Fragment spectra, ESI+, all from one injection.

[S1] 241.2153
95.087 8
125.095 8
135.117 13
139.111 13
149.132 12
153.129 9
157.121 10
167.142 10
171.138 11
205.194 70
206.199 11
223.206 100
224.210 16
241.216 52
C15H29O2+; most likely C15H28O2 as [M+H]+. No structure assigned. tR 6.9 min.
Peak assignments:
  125.095 C8H13O+
  139.111 C9H15O+
  157.121 C9H17O2+
  167.142 C11H19O+
  171.138 C10H19O2+
  205.194 C15H25+
  223.206 C15H27O+
  241.216 C15H29O2+ (precursor)

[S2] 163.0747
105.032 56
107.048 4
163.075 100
The ion is C10H11O2+. May be an in-source fragment. tR 4.1 min.
Peak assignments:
  105.032 C7H5O+
  107.048 C7H7O+
  163.075 C10H11O2+ (precursor)

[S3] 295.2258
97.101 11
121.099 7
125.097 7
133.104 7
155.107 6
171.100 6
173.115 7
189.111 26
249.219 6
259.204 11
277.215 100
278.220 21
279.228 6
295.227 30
The ion is C18H31O3+. tR 5.3 min.
Peak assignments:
  97.101 C7H13+
  125.097 C8H13O+
  155.107 C9H15O2+
  171.100 C9H15O3+
  249.219 C17H29O+
  259.204 C18H27O+
  277.215 C18H29O2+
  295.227 C18H31O3+ (precursor)

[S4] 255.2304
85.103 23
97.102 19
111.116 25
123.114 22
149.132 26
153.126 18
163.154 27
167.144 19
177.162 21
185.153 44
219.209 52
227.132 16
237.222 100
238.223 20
The ion is C16H31O2+. Likely class: Lactones. tR 4.5 min.
Ranked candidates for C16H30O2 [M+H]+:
  5-hexadecanolide, CCCCCCCCCCCC1CCCC(=O)O1, p=0.14
  not listed, p=0.86
Peak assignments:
  97.102 C7H13+
  111.116 C8H15+
  153.126 C10H17O+
  177.162 C13H21+
  185.153 C11H21O2+
  219.209 C16H27+
  237.222 C16H29O+

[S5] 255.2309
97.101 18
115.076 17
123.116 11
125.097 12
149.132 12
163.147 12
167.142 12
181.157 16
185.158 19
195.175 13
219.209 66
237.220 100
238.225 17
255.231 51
The ion is C16H31O2+. Likely class: Lactones. tR 6.1 min.
Ranked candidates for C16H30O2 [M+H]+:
  5-hexadecanolide, CCCCCCCCCCCC1CCCC(=O)O1, p=0.14
  5-Dodecyldihydro-2(3H)-furanone, CCCCCCCCCCCCC1CCC(=O)O1, p=0.04
  not listed, p=0.82
Peak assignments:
  97.101 C7H13+
  115.076 C6H11O2+
  123.116 C9H15+
  167.142 C11H19O+
  181.157 C12H21O+
  195.175 C13H23O+
  219.209 C16H27+
  237.220 C16H29O+
  255.231 C16H31O2+ (precursor)

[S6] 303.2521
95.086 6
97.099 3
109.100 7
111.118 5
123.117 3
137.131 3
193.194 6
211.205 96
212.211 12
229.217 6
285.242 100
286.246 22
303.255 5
Lipid MG 14:0 (C17H34O4, [M+H]+), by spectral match. Belongs to monoacylglycerol. tR 6.6 min.
Peak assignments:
  95.086 C7H11+
  97.099 C7H13+
  109.100 C8H13+
  123.117 C9H15+
  137.131 C10H17+
  193.194 C14H25+
  211.205 C14H27O+
  229.217 C14H29O2+
  285.242 C17H33O3+
  303.255 C17H35O4+ (precursor)

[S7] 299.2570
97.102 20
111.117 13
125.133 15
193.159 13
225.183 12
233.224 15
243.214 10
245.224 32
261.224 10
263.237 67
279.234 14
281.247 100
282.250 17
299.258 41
The ion is C18H35O3+. tR 6.5 min.
Peak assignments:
  97.102 C7H13+
  111.117 C8H15+
  125.133 C9H17+
  225.183 C14H25O2+
  233.224 C17H29+
  245.224 C18H29+
  263.237 C18H31O+
  281.247 C18H33O2+
  299.258 C18H35O3+ (precursor)

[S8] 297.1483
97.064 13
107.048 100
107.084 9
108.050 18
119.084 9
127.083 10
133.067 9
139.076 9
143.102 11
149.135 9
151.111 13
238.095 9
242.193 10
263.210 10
The ion is C19H21O3+. tR 4.4 min.
Ranked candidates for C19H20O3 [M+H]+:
  Platyphyllenone, O=C(C=CCCc1ccc(O)cc1)CCc1ccc(O)cc1, p=0.19
  not listed, p=0.81
Peak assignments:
  97.064 C6H9O+
  107.048 C7H7O+
  107.084 C8H11+
  119.084 C9H11+
  151.111 C10H15O+

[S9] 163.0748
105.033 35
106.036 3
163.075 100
The ion is C10H11O2+. tR 6.1 min.
Ranked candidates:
  Allyl benzoate, C=CCOC(=O)c1ccccc1 as [M+H]+, p=0.38
  Benzoylacetone, CC(=O)CC(=O)c1ccccc1 as [M+H]+, p=0.11
  3-hydroxypropyl benzoate, O=C(OCCCO)c1ccccc1 as [M+H-H2O]+, p=0.06
  not listed, p=0.45
Peak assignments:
  105.033 C7H5O+
  163.075 C10H11O2+ (precursor)

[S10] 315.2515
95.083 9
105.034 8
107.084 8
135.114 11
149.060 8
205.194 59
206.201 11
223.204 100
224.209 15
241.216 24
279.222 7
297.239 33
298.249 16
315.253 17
C18H35O4+; most likely C18H34O4 as [M+H]+. No structure assigned. Likely class: Glycerolipids. tR 6.5 min.
Peak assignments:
  105.034 C7H5O+
  205.194 C15H25+
  223.204 C15H27O+
  241.216 C15H29O2+
  297.239 C18H33O3+
  315.253 C18H35O4+ (precursor)

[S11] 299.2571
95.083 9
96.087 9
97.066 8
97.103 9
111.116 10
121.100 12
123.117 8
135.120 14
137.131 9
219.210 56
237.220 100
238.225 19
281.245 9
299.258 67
The ion is C18H35O3+. tR 7.3 min.
Peak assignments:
  111.116 C8H15+
  121.100 C9H13+
  123.117 C9H15+
  137.131 C10H17+
  219.210 C16H27+
  237.220 C16H29O+
  281.245 C18H33O2+
  299.258 C18H35O3+ (precursor)

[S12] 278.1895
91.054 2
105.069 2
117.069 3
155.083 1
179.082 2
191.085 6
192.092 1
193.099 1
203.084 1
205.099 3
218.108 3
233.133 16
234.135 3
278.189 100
The ion is C20H24N+. Likely class: Dibenzocycloheptenes. tR 4.1 min.
Peak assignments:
  91.054 C7H7+
  105.069 C8H9+
  117.069 C9H9+
  191.085 C15H11+
  193.099 C15H13+
  205.099 C16H13+
  233.133 C18H17+
  278.189 C20H24N+ (precursor)

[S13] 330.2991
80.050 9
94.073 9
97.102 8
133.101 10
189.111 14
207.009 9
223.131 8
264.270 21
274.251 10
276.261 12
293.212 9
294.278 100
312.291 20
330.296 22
The ion is C19H40NO3+. tR 5.2 min.
Peak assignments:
  80.050 C5H6N+
  97.102 C7H13+
  133.101 C10H13+
  294.278 C19H36NO+
  330.296 C19H40NO3+ (precursor)

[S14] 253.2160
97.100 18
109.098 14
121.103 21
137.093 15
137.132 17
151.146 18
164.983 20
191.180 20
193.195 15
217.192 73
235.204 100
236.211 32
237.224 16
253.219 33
The ion is C16H29O2+. tR 6.8 min.
Peak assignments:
  97.100 C7H13+
  137.132 C10H17+
  151.146 C11H19+
  191.180 C14H23+
  193.195 C14H25+
  217.192 C16H25+
  235.204 C16H27O+

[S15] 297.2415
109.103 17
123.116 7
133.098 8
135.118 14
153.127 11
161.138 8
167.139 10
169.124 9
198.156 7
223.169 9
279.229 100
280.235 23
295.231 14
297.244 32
The ion is C18H33O3+. tR 6.4 min.
Peak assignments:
  123.116 C9H15+
  135.118 C10H15+
  153.127 C10H17O+
  223.169 C14H23O2+
  279.229 C18H31O2+
  297.244 C18H33O3+ (precursor)

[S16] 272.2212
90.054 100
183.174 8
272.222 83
The ion is C15H30NO3+. Likely class: Carboxylic acids and derivatives. tR 5.8 min.
Peak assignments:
  90.054 C3H8NO2+
  183.174 C12H23O+
  272.222 C15H30NO3+ (precursor)

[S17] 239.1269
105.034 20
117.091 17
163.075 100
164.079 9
C13H19O4+; most likely C13H18O4 as [M+H]+. No structure assigned. Likely class: Benzene and substituted derivatives. tR 4.1 min.
Ranked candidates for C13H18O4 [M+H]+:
  1-(2-hydroxypropoxy)propan-2-yl benzoate, CC(O)COCC(C)OC(=O)c1ccccc1, p=0.30
  3-(3-hydroxypropoxy)propyl benzoate, O=C(OCCCOCCCO)c1ccccc1, p=0.12
  2-(2-hydroxypropoxy)propyl benzoate, CC(O)COC(C)COC(=O)c1ccccc1, p=0.06
  1-(1-hydroxypropan-2-yloxy)propan-2-yl benzoate, CC(CO)OCC(C)OC(=O)c1ccccc1, p=0.06
  2-(1-hydroxypropan-2-yloxy)propyl benzoate, CC(CO)OC(C)COC(=O)c1ccccc1, p=0.03
  not listed, p=0.43
Peak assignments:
  105.034 C7H5O+
  117.091 C6H13O2+
  163.075 C10H11O2+

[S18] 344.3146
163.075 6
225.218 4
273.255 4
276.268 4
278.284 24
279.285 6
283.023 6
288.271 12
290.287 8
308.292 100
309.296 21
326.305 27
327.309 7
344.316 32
C20H42NO3+; most likely C20H41NO3 as [M+H]+. No structure assigned. tR 5.5 min.
Peak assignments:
  273.255 C20H33+
  278.284 C19H36N+
  308.292 C20H38NO+
  326.305 C20H40NO2+
  344.316 C20H42NO3+ (precursor)

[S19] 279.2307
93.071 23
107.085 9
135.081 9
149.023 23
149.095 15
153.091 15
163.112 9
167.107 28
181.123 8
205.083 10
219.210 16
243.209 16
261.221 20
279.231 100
The ion is C18H31O2+. Likely class: Fatty Acyls. tR 6.3 min.
Peak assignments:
  107.085 C8H11+
  135.081 C9H11O+
  149.095 C10H13O+
  153.091 C9H13O2+
  163.112 C11H15O+
  167.107 C10H15O2+
  219.210 C16H27+
  243.209 C18H27+
  261.221 C18H29O+
  279.231 C18H31O2+ (precursor)

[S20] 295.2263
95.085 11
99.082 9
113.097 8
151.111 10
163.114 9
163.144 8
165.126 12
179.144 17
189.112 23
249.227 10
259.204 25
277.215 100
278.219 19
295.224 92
The ion is C18H31O3+. tR 4.2 min.
Peak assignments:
  95.085 C7H11+
  113.097 C7H13O+
  151.111 C10H15O+
  165.126 C11H17O+
  179.144 C12H19O+
  259.204 C18H27O+
  277.215 C18H29O2+
  295.224 C18H31O3+ (precursor)

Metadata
Sample origin: Homo sapiens
MS platform: maXis
Preparation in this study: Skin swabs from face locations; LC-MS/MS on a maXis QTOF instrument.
Sample: time: end of washout, week 4; treatment: no cleanser (washout, water only); material: facial skin swab
Project: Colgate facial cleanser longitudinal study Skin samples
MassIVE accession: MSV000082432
